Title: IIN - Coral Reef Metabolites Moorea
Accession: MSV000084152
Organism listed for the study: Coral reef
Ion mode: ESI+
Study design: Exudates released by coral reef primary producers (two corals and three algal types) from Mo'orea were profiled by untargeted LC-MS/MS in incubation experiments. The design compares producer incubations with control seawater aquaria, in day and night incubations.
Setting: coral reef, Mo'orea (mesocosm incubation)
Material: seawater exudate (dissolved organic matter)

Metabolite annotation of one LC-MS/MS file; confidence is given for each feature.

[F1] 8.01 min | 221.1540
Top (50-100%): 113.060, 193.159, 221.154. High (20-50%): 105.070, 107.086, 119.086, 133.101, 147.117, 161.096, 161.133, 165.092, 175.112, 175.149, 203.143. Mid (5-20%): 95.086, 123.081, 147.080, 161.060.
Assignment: Composition C14H21O2+; not identified further.
Peak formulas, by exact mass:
221.154 = C14H21O2+ (precursor)
203.143 = C14H19O+ loss of H2O
193.159 = C13H21O+ loss of CO
175.149 = C13H19+ loss of CH2O2
175.112 = C12H15O+ loss of C2H6O
165.092 = C10H13O2+ loss of C4H8
161.133 = C12H17+ loss of C2H4O2
161.096 = C11H13O+ loss of C3H8O
147.117 = C11H15+ loss of C3H6O2
147.080 = C10H11O+ loss of C4H10O
133.101 = C10H13+ loss of C4H8O2
123.081 = C8H11O+ loss of C6H10O
119.086 = C9H11+
113.060 = C6H9O2+
107.086 = C8H11+
105.070 = C8H9+
95.086 = C7H11+

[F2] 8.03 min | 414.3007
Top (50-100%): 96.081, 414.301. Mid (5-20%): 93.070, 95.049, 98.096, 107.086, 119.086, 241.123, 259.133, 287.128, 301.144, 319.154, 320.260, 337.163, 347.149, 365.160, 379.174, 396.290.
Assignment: Composition C26H40NO3+; not identified further.
Peak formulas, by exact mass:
414.301 = C26H40NO3+ (precursor)
396.290 = C26H38NO2+ loss of H2O
320.260 = C20H34NO2+ loss of C6H6O
259.133 = C16H19O3+
241.123 = C16H17O2+
119.086 = C9H11+
107.086 = C8H11+
98.096 = C6H12N+
96.081 = C6H10N+
95.049 = C6H7O+
93.070 = C7H9+

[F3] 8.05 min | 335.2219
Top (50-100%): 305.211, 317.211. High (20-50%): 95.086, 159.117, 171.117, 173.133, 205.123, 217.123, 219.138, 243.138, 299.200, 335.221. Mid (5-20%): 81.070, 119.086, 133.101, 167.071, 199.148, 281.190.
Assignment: Likely formula C20H30O4 ([M+H]+, ion C20H31O4+).
Peak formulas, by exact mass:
335.221 = C20H31O4+ (precursor)
317.211 = C20H29O3+ loss of H2O
305.211 = C19H29O3+ loss of CH2O
299.200 = C20H27O2+ loss of 2 H2O
281.190 = C20H25O+ loss of 3 H2O
219.138 = C14H19O2+
217.123 = C14H17O2+
205.123 = C13H17O2+
199.148 = C15H19+
173.133 = C13H17+
171.117 = C13H15+
167.071 = C9H11O3+
159.117 = C12H15+
133.101 = C10H13+
119.086 = C9H11+
95.086 = C7H11+
81.070 = C6H9+

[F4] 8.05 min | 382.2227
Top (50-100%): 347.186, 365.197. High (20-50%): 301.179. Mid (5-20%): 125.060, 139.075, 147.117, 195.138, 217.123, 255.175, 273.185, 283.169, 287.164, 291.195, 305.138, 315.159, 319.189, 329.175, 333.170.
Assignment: Likely formula C20H28O6 ([M+NH4]+, ion C20H32NO6+).
Peak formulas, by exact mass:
365.197 = C20H29O6+ loss of NH3
347.186 = C20H27O5+ loss of H2O + NH3
333.170 = C19H25O5+ loss of CH7NO
329.175 = C20H25O4+ loss of 2 H2O + NH3
315.159 = C19H23O4+ loss of CH9NO2
305.138 = C17H21O5+ loss of C3H11NO
301.179 = C19H25O3+ loss of CH7NO3
291.195 = C18H27O3+ loss of C2H5NO3
287.164 = C18H23O3+ loss of C2H9NO3
283.169 = C19H23O2+ loss of CH9NO4
273.185 = C18H25O2+
255.175 = C18H23O+
217.123 = C14H17O2+
195.138 = C12H19O2+
147.117 = C11H15+
139.075 = C8H11O2+
125.060 = C7H9O2+

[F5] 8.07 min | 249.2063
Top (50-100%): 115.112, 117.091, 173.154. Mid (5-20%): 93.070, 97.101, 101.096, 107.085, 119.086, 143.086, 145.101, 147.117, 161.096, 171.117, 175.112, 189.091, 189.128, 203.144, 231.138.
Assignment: Likely formula C13H28O4 ([M+H]+, ion C13H29O4+). Class: Organooxygen compounds.
Peak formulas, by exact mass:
173.154 = C10H21O2+ loss of C3H8O2
147.117 = C11H15+
119.086 = C9H11+
117.091 = C6H13O2+
115.112 = C7H15O+
107.085 = C8H11+
101.096 = C6H13O+
97.101 = C7H13+
93.070 = C7H9+

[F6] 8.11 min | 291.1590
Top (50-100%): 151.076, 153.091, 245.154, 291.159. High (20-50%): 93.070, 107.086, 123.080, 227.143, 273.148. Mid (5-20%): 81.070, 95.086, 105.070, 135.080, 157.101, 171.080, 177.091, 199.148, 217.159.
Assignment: Composition C17H23O4+; not identified further.
Peak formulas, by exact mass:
291.159 = C17H23O4+ (precursor)
273.148 = C17H21O3+ loss of H2O
245.154 = C16H21O2+ loss of CH2O2
227.143 = C16H19O+ loss of CH2O2 + H2O
217.159 = C15H21O+ loss of C2H2O3
199.148 = C15H19+ loss of C2H4O4
177.091 = C11H13O2+
171.080 = C12H11O+
157.101 = C12H13+
153.091 = C9H13O2+
151.076 = C9H11O2+
135.080 = C9H11O+
123.080 = C8H11O+
107.086 = C8H11+
105.070 = C8H9+
95.086 = C7H11+
93.070 = C7H9+
81.070 = C6H9+

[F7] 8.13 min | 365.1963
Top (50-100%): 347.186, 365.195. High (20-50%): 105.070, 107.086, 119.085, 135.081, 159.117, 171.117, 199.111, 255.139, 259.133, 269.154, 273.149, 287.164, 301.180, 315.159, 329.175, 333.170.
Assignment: Likely formula C20H28O6 ([M+H]+, ion C20H29O6+).
Peak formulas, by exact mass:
365.195 = C20H29O6+ (precursor)
347.186 = C20H27O5+ loss of H2O
333.170 = C19H25O5+ loss of CH4O
329.175 = C20H25O4+ loss of 2 H2O
315.159 = C19H23O4+ loss of CH6O2
301.180 = C19H25O3+ loss of CH2O2 + H2O
287.164 = C18H23O3+ loss of C2H6O3
273.149 = C17H21O3+ loss of C3H8O3
269.154 = C18H21O2+ loss of C2H8O4
259.133 = C16H19O3+
255.139 = C17H19O2+
199.111 = C14H15O+
171.117 = C13H15+
159.117 = C12H15+
135.081 = C9H11O+
119.085 = C9H11+
107.086 = C8H11+
105.070 = C8H9+

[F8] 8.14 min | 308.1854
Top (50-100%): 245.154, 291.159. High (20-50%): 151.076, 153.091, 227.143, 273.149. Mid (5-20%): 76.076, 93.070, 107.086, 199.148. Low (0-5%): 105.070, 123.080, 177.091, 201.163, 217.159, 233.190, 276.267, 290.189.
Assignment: Composition C17H26NO4+; not identified further.
Peak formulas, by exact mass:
291.159 = C17H23O4+ loss of NH3
273.149 = C17H21O3+ loss of H2O + NH3
245.154 = C16H21O2+ loss of CH5NO2
227.143 = C16H19O+ loss of CH7NO3
217.159 = C15H21O+ loss of C2H5NO3
199.148 = C15H19+
177.091 = C11H13O2+
153.091 = C9H13O2+
151.076 = C9H11O2+
107.086 = C8H11+
93.070 = C7H9+

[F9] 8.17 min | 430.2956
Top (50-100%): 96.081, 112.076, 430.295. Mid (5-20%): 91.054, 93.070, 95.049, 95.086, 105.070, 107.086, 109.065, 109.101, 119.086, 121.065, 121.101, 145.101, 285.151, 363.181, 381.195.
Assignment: Composition C26H40NO4+; not identified further.
Peak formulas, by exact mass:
430.295 = C26H40NO4+ (precursor)
145.101 = C11H13+
121.101 = C9H13+
121.065 = C8H9O+
119.086 = C9H11+
112.076 = C6H10NO+
109.101 = C8H13+
109.065 = C7H9O+
107.086 = C8H11+
105.070 = C8H9+
96.081 = C6H10N+
95.086 = C7H11+
95.049 = C6H7O+
93.070 = C7H9+
91.054 = C7H7+

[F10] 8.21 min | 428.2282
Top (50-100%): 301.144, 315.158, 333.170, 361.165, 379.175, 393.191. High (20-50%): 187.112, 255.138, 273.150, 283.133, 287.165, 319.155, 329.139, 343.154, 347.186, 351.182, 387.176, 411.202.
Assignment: Likely formula C21H30O8 ([M+NH4]+, ion C21H34NO8+).
Peak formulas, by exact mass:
411.202 = C21H31O8+ loss of NH3
393.191 = C21H29O7+ loss of H2O + NH3
379.175 = C20H27O7+ loss of CH7NO
361.165 = C20H25O6+ loss of CH9NO2
351.182 = C19H27O6+ loss of C2H7NO2
347.186 = C20H27O5+ loss of CH7NO3
343.154 = C20H23O5+ loss of CH11NO3
333.170 = C19H25O5+ loss of C2H9NO3
329.139 = C19H21O5+ loss of C2H13NO3
319.155 = C18H23O5+
315.158 = C19H23O4+
301.144 = C18H21O4+
287.165 = C18H23O3+
283.133 = C18H19O3+
187.112 = C13H15O+

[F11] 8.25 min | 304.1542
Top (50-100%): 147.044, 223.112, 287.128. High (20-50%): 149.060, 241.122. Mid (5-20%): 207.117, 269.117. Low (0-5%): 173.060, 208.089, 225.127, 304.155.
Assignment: Likely formula C17H18O4 ([M+NH4]+, ion C17H22NO4+).
Peak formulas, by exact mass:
304.155 = C17H22NO4+ (precursor)
287.128 = C17H19O4+ loss of NH3
269.117 = C17H17O3+ loss of H2O + NH3
241.122 = C16H17O2+ loss of CH5NO2
223.112 = C16H15O+ loss of CH7NO3
207.117 = C16H15+ loss of CH7NO4
149.060 = C9H9O2+
147.044 = C9H7O2+

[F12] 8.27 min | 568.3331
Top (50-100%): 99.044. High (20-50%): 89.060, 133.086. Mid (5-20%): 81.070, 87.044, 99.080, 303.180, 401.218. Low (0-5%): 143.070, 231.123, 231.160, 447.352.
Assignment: Likely formula C26H46O12 ([M+NH4]+, ion C26H50NO12+).
Peak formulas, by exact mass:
303.180 = C15H27O6+
231.160 = C12H23O4+
143.070 = C7H11O3+
133.086 = C6H13O3+
99.080 = C6H11O+
99.044 = C5H7O2+
89.060 = C4H9O2+
87.044 = C4H7O2+
81.070 = C6H9+

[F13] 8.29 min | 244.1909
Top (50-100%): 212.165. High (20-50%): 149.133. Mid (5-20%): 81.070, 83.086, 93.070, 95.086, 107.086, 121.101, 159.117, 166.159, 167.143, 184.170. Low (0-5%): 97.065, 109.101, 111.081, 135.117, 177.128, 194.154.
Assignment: Likely formula C13H25NO3 ([M+H]+, ion C13H26NO3+).
Peak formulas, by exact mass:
212.165 = C12H22NO2+ loss of CH4O
194.154 = C12H20NO+ loss of CH6O2
184.170 = C11H22NO+ loss of C2H4O2
167.143 = C11H19O+ loss of C2H7NO2
166.159 = C11H20N+ loss of C2H6O3
159.117 = C12H15+ loss of CH11NO3
149.133 = C11H17+ loss of C2H9NO3
135.117 = C10H15+
121.101 = C9H13+
111.081 = C7H11O+
107.086 = C8H11+
95.086 = C7H11+
93.070 = C7H9+
83.086 = C6H11+
81.070 = C6H9+

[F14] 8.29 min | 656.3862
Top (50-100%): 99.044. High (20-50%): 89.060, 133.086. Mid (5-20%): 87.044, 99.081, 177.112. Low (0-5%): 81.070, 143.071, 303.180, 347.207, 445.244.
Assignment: Likely formula C30H54O14 ([M+NH4]+, ion C30H58NO14+). Class: Carboxylic acids and derivatives.
Peak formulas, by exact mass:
347.207 = C17H31O7+
177.112 = C8H17O4+
133.086 = C6H13O3+
99.081 = C6H11O+
99.044 = C5H7O2+
89.060 = C4H9O2+
87.044 = C4H7O2+
81.070 = C6H9+

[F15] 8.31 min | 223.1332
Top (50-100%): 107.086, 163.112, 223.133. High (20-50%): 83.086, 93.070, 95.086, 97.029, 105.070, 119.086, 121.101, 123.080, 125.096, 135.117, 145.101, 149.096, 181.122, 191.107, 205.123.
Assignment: Composition C13H19O3+; not identified further.
Peak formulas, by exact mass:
223.133 = C13H19O3+ (precursor)
205.123 = C13H17O2+ loss of H2O
191.107 = C12H15O2+ loss of CH4O
181.122 = C11H17O2+ loss of C2H2O
163.112 = C11H15O+ loss of C2H4O2
149.096 = C10H13O+ loss of C3H6O2
145.101 = C11H13+ loss of C2H6O3
135.117 = C10H15+ loss of C3H4O3
125.096 = C8H13O+ loss of C5H6O2
123.080 = C8H11O+
121.101 = C9H13+
119.086 = C9H11+
107.086 = C8H11+
105.070 = C8H9+
97.029 = C5H5O2+
95.086 = C7H11+
93.070 = C7H9+
83.086 = C6H11+

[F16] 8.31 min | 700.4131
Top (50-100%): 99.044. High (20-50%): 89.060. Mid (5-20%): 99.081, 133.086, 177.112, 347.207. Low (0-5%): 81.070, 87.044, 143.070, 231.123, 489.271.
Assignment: Likely formula C32H58O15 ([M+NH4]+, ion C32H62NO15+). Class: Carboxylic acids and derivatives.
Peak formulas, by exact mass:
347.207 = C17H31O7+
177.112 = C8H17O4+
143.070 = C7H11O3+
133.086 = C6H13O3+
99.081 = C6H11O+
99.044 = C5H7O2+
89.060 = C4H9O2+
87.044 = C4H7O2+
81.070 = C6H9+

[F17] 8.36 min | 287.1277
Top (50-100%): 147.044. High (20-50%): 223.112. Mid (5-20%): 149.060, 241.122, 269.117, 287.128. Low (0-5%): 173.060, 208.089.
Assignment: Composition C17H19O4+; not identified further.
Peak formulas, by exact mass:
287.128 = C17H19O4+ (precursor)
269.117 = C17H17O3+ loss of H2O
241.122 = C16H17O2+ loss of CH2O2
223.112 = C16H15O+ loss of CH2O2 + H2O
173.060 = C11H9O2+
149.060 = C9H9O2+
147.044 = C9H7O2+

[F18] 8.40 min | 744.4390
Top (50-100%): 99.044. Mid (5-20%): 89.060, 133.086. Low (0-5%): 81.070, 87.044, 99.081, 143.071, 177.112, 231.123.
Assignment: Likely formula C34H62O16 ([M+NH4]+, ion C34H66NO16+).
Peak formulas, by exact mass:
143.071 = C7H11O3+
133.086 = C6H13O3+
99.081 = C6H11O+
99.044 = C5H7O2+
89.060 = C4H9O2+

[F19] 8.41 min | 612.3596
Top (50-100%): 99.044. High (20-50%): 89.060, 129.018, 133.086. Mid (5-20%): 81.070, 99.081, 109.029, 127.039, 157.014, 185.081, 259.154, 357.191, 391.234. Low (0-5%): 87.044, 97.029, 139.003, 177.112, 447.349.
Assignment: Likely formula C28H50O13 ([M+NH4]+, ion C28H54NO13+).
Peak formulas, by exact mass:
391.234 = C19H35O8+
259.154 = C13H23O5+
185.081 = C9H13O4+
177.112 = C8H17O4+
157.014 = C6H5O5+
133.086 = C6H13O3+
129.018 = C5H5O4+
127.039 = C6H7O3+
109.029 = C6H5O2+
99.081 = C6H11O+
99.044 = C5H7O2+
89.060 = C4H9O2+
87.044 = C4H7O2+
81.070 = C6H9+

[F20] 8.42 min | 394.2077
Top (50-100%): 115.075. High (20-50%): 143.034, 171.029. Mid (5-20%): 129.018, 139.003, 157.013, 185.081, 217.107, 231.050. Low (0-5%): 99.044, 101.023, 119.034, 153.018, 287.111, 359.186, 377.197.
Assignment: Likely formula C17H28O9 ([M+NH4]+, ion C17H32NO9+).
Peak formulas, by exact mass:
217.107 = C10H17O5+
185.081 = C9H13O4+
171.029 = C7H7O5+
157.013 = C6H5O5+
143.034 = C6H7O4+
129.018 = C5H5O4+
115.075 = C6H11O2+

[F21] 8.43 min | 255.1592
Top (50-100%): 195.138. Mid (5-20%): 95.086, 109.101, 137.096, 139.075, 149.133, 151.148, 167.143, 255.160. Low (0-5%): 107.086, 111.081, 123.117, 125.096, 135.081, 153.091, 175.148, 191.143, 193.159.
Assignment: Composition C14H23O4+; not identified further.
Peak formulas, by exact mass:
255.160 = C14H23O4+ (precursor)
195.138 = C12H19O2+ loss of C2H4O2
193.159 = C13H21O+ loss of CH2O3
191.143 = C13H19O+ loss of CH2O2 + H2O
167.143 = C11H19O+ loss of C3H4O3
151.148 = C11H19+
149.133 = C11H17+
139.075 = C8H11O2+
137.096 = C9H13O+
135.081 = C9H11O+
125.096 = C8H13O+
109.101 = C8H13+
95.086 = C7H11+

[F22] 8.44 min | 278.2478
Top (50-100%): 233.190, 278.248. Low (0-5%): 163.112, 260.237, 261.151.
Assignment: Composition C18H32NO+; not identified further.
Peak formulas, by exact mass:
278.248 = C18H32NO+ (precursor)
260.237 = C18H30N+ loss of H2O
233.190 = C16H25O+ loss of C2H7N
163.112 = C11H15O+

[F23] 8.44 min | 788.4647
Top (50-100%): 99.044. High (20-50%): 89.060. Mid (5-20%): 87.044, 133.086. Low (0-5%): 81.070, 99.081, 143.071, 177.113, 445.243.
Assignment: Likely formula C36H66O17 ([M+NH4]+, ion C36H70NO17+).
Peak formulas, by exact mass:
143.071 = C7H11O3+
133.086 = C6H13O3+
99.044 = C5H7O2+
89.060 = C4H9O2+
87.044 = C4H7O2+

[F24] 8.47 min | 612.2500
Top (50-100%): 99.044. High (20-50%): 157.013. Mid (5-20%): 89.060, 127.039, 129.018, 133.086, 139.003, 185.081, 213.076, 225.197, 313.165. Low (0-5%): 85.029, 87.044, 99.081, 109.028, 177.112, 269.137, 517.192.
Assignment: Likely formula C25H38O16 ([M+NH4]+, ion C25H42NO16+).
Peak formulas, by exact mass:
517.192 = C23H33O13+ loss of C2H9NO3
313.165 = C16H25O6+
213.076 = C10H13O5+
185.081 = C9H13O4+
177.112 = C8H17O4+
157.013 = C6H5O5+
133.086 = C6H13O3+
129.018 = C5H5O4+
127.039 = C6H7O3+
109.028 = C6H5O2+
99.081 = C6H11O+
99.044 = C5H7O2+
89.060 = C4H9O2+

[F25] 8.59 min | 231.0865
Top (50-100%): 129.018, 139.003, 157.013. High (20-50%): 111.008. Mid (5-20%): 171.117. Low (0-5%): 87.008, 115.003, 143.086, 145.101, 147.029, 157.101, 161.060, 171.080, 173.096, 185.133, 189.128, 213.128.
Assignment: Composition C10H15O6+; not identified further. Class: Carboxylic acids and derivatives.
Peak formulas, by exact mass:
157.013 = C6H5O5+ loss of C4H10O
147.029 = C5H7O5+ loss of C5H8O
129.018 = C5H5O4+
111.008 = C5H3O3+

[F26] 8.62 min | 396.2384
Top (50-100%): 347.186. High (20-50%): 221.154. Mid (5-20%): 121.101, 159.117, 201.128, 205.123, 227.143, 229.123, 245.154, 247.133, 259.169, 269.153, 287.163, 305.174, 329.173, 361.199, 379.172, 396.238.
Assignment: Likely formula C21H30O6 ([M+NH4]+, ion C21H34NO6+).
Peak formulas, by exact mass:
396.238 = C21H34NO6+ (precursor)
347.186 = C20H27O5+ loss of CH7NO
259.169 = C17H23O2+
247.133 = C15H19O3+
245.154 = C16H21O2+
221.154 = C14H21O2+
205.123 = C13H17O2+
201.128 = C14H17O+
159.117 = C12H15+
121.101 = C9H13+

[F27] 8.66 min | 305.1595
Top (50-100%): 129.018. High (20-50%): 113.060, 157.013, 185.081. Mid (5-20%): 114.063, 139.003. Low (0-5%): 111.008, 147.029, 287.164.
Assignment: Likely formula C14H24O7 ([M+H]+, ion C14H25O7+).
Peak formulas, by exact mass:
185.081 = C9H13O4+
157.013 = C6H5O5+
129.018 = C5H5O4+
113.060 = C6H9O2+

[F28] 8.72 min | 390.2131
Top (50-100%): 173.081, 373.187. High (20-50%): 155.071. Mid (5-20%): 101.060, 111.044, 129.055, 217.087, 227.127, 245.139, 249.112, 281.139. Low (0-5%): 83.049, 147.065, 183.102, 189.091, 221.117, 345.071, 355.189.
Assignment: Likely formula C18H28O8 ([M+NH4]+, ion C18H32NO8+).
Structure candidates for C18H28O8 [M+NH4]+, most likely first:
0.11 O=C1CCCCC(=O)OCCOC(=O)CCCCC(=O)OCCCCO1 (in silico)
0.89 other
Peak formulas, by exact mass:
373.187 = C18H29O8+ loss of NH3
281.139 = C15H21O5+
245.139 = C12H21O5+
189.091 = C12H13O2+
183.102 = C10H15O3+
173.081 = C8H13O4+
155.071 = C8H11O3+
147.065 = C6H11O4+
129.055 = C6H9O3+
111.044 = C6H7O2+
101.060 = C5H9O2+
83.049 = C5H7O+

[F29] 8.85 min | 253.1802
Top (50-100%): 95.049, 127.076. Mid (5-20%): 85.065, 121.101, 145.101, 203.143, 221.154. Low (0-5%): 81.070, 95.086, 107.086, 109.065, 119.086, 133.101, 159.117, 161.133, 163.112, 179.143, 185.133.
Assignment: Likely formula C15H24O3 ([M+H]+, ion C15H25O3+).
Peak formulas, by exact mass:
221.154 = C14H21O2+ loss of CH4O
203.143 = C14H19O+ loss of CH6O2
185.133 = C14H17+ loss of CH8O3
163.112 = C11H15O+ loss of C4H10O2
161.133 = C12H17+ loss of C3H8O3
127.076 = C7H11O2+
121.101 = C9H13+
119.086 = C9H11+
95.049 = C6H7O+
85.065 = C5H9O+
